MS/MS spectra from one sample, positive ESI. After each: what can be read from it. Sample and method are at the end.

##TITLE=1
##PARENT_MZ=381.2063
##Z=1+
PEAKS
159.0806 100.00 [C11H11O+]
131.0856 74.37 [C10H11+]
313.1588 39.23 [C23H21O+ loss of CH8O3]
285.1639 31.86 [C22H21+ loss of C2H8O4]
155.0856 31.25 [C12H11+]
331.1694 30.93 [C23H23O2+ loss of CH6O2]
185.0963 29.59 [C13H13O+]
143.0857 27.49 [C11H11+]
145.1013 26.34 [C11H13+]
171.0806 21.12 [C12H11O+]
105.0699 14.83 [C8H9+]
91.0543 11.80 [C7H7+]
129.0699 11.54 [C10H9+]
117.0699 10.45 [C9H9+]
Ion formula C24H29O4+; adduct and structure open. It comes off at 624 s.

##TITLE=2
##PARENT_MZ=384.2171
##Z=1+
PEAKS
131.0856 100.00 [C10H11+]
317.1539 53.52 [C22H21O2+ loss of CH9NO2]
157.0650 31.76 [C11H9O+]
299.1432 25.98 [C22H19O+ loss of CH11NO3]
171.0805 19.06 [C12H11O+]
143.0856 16.43 [C11H11+]
271.1483 14.95 [C21H19+]
145.1012 12.05 [C11H13+]
189.0911 11.43 [C12H13O2+]
117.0699 10.70 [C9H9+]
105.0700 9.42 [C8H9+]
239.1068 9.38 [C16H15O2+]
349.1799 9.05 [C23H25O3+ loss of H2O + NH3]
203.1067 8.56 [C13H15O2+]
Ion formula C23H30NO4+; adduct and structure open. It comes off at 622 s.

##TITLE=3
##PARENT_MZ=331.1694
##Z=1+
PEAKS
155.0856 100.00 [C12H11+]
171.0807 73.19 [C12H11O+]
111.0442 66.89 [C6H7O2+]
285.1610 62.16
105.0699 61.43 [C8H9+]
313.2186 56.93
159.0807 55.22 [C11H11O+]
153.1276 52.39
313.1580 50.39 [C23H21O+ loss of H2O]
95.0857 47.27 [C7H11+]
101.0598 46.41 [C5H9O2+]
105.0336 44.12 [C7H5O+]
135.1170 44.07 [C10H15+]
129.0549 40.06
Ion formula C23H23O2+; adduct and structure open. This ion alone may not settle the call. It comes off at 592 s.

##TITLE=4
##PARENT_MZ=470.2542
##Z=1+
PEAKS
143.0857 100.00 [C11H11+]
171.0806 94.48 [C12H11O+]
417.2061 44.21 [C27H29O4+ loss of 2 H2O + NH3]
185.0963 39.53 [C13H13O+]
371.2006 39.16 [C26H27O2+ loss of CH9NO4]
157.1014 38.50 [C12H13+]
339.1747 34.62 [C25H23O+]
227.1068 33.08 [C15H15O2+]
385.1801 32.30 [C26H25O3+ loss of CH11NO3]
367.1695 31.05 [C26H23O2+]
129.0699 26.54 [C10H9+]
259.1329 26.54 [C16H19O3+]
159.0807 26.42 [C11H11O+]
104.1070 24.95
Ion formula C27H36NO6+; adduct and structure open. It comes off at 586 s.

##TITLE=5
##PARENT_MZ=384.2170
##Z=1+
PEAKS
131.0856 100.00 [C10H11+]
159.0806 96.44 [C11H11O+]
331.1693 91.70 [C23H23O2+ loss of 2 H2O + NH3]
313.1587 65.38 [C23H21O+ loss of H9NO3]
285.1638 52.25 [C22H21+ loss of CH9NO4]
173.0962 41.19 [C12H13O+]
171.0805 36.35 [C12H11O+]
145.1012 29.49 [C11H13+]
155.0856 29.30 [C12H11+]
143.0856 28.81 [C11H11+]
303.1742 19.64 [C22H23O+ loss of CH7NO3]
105.0699 18.88 [C8H9+]
349.1789 16.17
129.0698 16.00 [C10H9+]
Likely formula C23H26O4 ([M+NH4]+, ion C23H30NO4+). It comes off at 590 s.

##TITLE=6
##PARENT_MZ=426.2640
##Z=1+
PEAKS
95.0857 100.00 [C7H11+]
149.0233 84.46 [C8H5O3+]
214.1805 80.17 [C12H24NO2+]
107.0856 68.56 [C8H11+]
131.0856 64.42 [C10H11+]
426.2659 61.40 [C26H36NO4+ precursor]
161.1329 57.16 [C12H17+]
135.1170 56.47 [C10H15+]
109.1015 55.30 [C8H13+]
149.0965 50.40 [C10H13O+]
408.3718 48.70
81.0701 47.00 [C6H9+]
167.1064 46.42 [C10H15O2+]
121.1014 44.51 [C9H13+]
Ion formula C26H36NO4+; adduct and structure open. It comes off at 624 s.

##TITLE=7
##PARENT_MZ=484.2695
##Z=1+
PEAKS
171.0806 100.00 [C12H11O+]
245.1174 48.46 [C15H17O3+]
357.1848 41.92 [C25H25O2+]
325.1591 26.64
421.2003 25.49 [C26H29O5+ loss of C2H9NO]
371.1640 24.38 [C25H23O3+]
403.1882 22.35
143.0855 22.17 [C11H11+]
213.0915 20.89 [C14H13O2+]
157.1014 19.56 [C12H13+]
89.0599 18.60
95.0856 18.01 [C7H11+]
344.9778 17.43
117.0910 17.33 [C6H13O2+]
Likely formula C28H34O6 ([M+NH4]+, ion C28H38NO6+). It comes off at 594 s.

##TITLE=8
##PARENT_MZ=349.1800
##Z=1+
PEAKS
131.0856 100.00 [C10H11+]
171.0805 76.86 [C12H11O+]
105.0700 69.48 [C8H9+]
331.1667 45.83
89.0598 35.91
143.0856 32.13 [C11H11+]
91.0543 29.88 [C7H7+]
159.0806 29.64 [C11H11O+]
313.1564 28.44
213.0909 23.38 [C14H13O2+]
173.0963 22.30 [C12H13O+]
155.0856 21.36 [C12H11+]
195.0804 20.79 [C14H11O+]
129.0697 20.28 [C10H9+]
Ion formula C23H25O3+; adduct and structure open. It comes off at 596 s.

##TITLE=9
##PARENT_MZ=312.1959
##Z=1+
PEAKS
105.0699 100.00 [C8H9+]
249.1639 61.57 [C19H21+ loss of CH5NO2]
145.1012 55.18 [C11H13+]
171.1169 34.91 [C13H15+]
98.9842 33.25
161.0598 26.61 [C10H9O2+]
295.1695 26.59 [C20H23O2+ loss of NH3]
143.0856 15.58 [C11H11+]
91.0543 13.62 [C7H7+]
312.1964 13.60 [C20H26NO2+ precursor]
193.1013 13.22 [C15H13+]
217.1225 10.77 [C14H17O2+ loss of C6H9N]
133.0648 10.15 [C9H9O+]
129.0699 9.61 [C10H9+]
Ion formula C20H26NO2+; adduct and structure open. It comes off at 615 s.

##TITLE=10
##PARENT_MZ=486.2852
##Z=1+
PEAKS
171.0806 100.00 [C12H11O+]
317.1536 63.57
89.0598 54.25
131.0857 50.00 [C10H11+]
117.0911 49.93 [C6H13O2+]
159.0807 49.73 [C11H11O+]
135.1015 35.23 [C6H15O3+]
271.1483 34.55
236.1498 34.08 [C10H22NO5+]
299.1435 31.45
289.1586 26.05
379.1914 24.58
105.0699 23.56 [C8H9+]
157.0649 21.56 [C11H9O+]
Ion formula C28H40NO6+; adduct and structure open. It comes off at 625 s.

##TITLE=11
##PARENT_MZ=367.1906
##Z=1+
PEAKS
131.0856 100.00 [C10H11+]
157.0650 39.53 [C11H9O+]
317.1539 28.20 [C22H21O2+ loss of CH6O2]
171.0806 22.49 [C12H11O+]
299.1432 20.59 [C22H19O+ loss of CH8O3]
271.1484 17.02 [C21H19+ loss of C2H8O4]
143.0857 16.14 [C11H11+]
145.1014 14.58 [C11H13+]
145.0650 12.87 [C10H9O+]
117.0700 12.46 [C9H9+]
105.0700 12.17 [C8H9+]
211.1122 10.50 [C15H15O+]
239.1072 9.53 [C16H15O2+]
91.0544 9.23 [C7H7+]
Ion formula C23H27O4+; adduct and structure open. It comes off at 621 s.

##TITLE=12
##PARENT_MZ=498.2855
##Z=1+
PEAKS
167.0857 100.00 [C13H11+]
185.0962 47.31 [C13H13O+]
229.1226 31.01 [C15H17O2+]
257.1171 27.61 [C16H17O3+]
391.2121 27.61 [C22H31O6+]
101.0598 22.72 [C5H9O2+]
171.0807 18.51 [C12H11O+]
195.0805 13.76 [C14H11O+]
117.0912 13.64 [C6H13O2+]
141.0699 12.56 [C11H9+]
319.1907 10.08 [C19H27O4+]
259.1330 9.57 [C16H19O3+]
89.0599 7.68
81.0701 7.50 [C6H9+]
Likely formula C29H36O6 ([M+NH4]+, ion C29H40NO6+). It comes off at 599 s.

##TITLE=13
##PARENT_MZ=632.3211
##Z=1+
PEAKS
171.0806 100.00 [C12H11O+]
223.0756 38.75 [C15H11O2+]
143.0857 32.32 [C11H11+]
543.2532 27.44 [C37H35O4+ loss of H11NO4]
159.0807 23.93 [C11H11O+]
131.0856 19.59 [C10H11+]
311.1432 19.57 [C23H19O+]
525.2436 17.11
155.0858 15.61 [C12H11+]
561.2629 14.71 [C37H37O5+ loss of H9NO3]
283.1480 13.04 [C22H19+]
197.0963 12.92 [C14H13O+]
225.0917 12.12 [C15H13O2+]
157.0649 11.93 [C11H9O+]
Likely formula C37H42O8 ([M+NH4]+, ion C37H46NO8+). It comes off at 578 s.

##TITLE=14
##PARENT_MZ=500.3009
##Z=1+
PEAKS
117.0911 100.00 [C6H13O2+]
143.0857 45.29 [C11H11+]
185.0962 29.66 [C13H13O+]
159.0806 28.10 [C11H11O+]
145.1013 27.83 [C11H13+]
203.1067 24.18 [C13H15O2+]
313.1588 21.25
349.1800 18.01
207.1171 15.76 [C16H15+]
285.1643 14.93
155.0857 14.61 [C12H11+]
131.0857 13.77 [C10H11+]
177.0912 12.32 [C11H13O2+]
89.0598 10.84
Likely formula C29H38O6 ([M+NH4]+, ion C29H42NO6+). It comes off at 613 s.

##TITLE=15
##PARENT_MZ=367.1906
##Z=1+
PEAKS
131.0856 100.00 [C10H11+]
173.0962 27.44 [C12H13O+]
313.1587 24.78 [C23H21O+ loss of 3 H2O]
285.1638 23.54 [C22H21+ loss of CH6O4]
331.1692 21.97 [C23H23O2+ loss of 2 H2O]
143.0857 20.04 [C11H11+]
129.0699 14.45 [C10H9+]
171.0806 14.45 [C12H11O+]
105.0699 14.31 [C8H9+]
159.0806 12.66 [C11H11O+]
155.0856 12.46 [C12H11+]
185.0962 9.15 [C13H13O+]
303.1743 7.59 [C22H23O+ loss of CH2O2 + H2O]
91.0543 7.46 [C7H7+]
Ion formula C23H27O4+; adduct and structure open. It comes off at 595 s.

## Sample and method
Source given for the study: environmental samples
Mass spectrometer: Q Exactive
Preparation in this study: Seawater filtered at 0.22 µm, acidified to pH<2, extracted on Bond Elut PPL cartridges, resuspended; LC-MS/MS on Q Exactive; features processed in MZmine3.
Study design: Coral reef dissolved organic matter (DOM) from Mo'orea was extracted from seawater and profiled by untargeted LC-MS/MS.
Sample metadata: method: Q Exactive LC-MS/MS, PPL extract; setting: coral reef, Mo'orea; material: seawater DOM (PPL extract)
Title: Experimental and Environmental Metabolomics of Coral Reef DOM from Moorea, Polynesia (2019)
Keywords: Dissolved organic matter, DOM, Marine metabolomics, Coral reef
